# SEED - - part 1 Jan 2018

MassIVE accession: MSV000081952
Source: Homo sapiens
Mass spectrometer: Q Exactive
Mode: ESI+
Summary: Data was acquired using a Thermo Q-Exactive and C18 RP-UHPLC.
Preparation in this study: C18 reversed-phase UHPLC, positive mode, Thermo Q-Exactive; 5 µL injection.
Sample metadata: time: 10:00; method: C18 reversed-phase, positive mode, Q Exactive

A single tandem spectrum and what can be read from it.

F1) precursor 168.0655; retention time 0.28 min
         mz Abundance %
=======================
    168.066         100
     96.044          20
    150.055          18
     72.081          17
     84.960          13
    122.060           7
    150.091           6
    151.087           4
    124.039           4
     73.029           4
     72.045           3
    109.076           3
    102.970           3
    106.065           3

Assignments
F1 (168.0655): Tentative composition C8H10NO3+.
Peak formulas, by exact mass: m/z 72.045 C3H6NO+ (C5H4O2 lost); m/z 73.029 C3H5O2+ (C5H5NO lost); m/z 96.044 C5H6NO+ (C3H4O2 lost); m/z 106.065 C7H8N+ (CH2O3 lost); m/z 122.060 C7H8NO+ (CH2O2 lost); m/z 124.039 C6H6NO2+ (C2H4O lost); m/z 150.055 C8H8NO2+ (H2O lost); m/z 168.066 C8H10NO3+ precursor
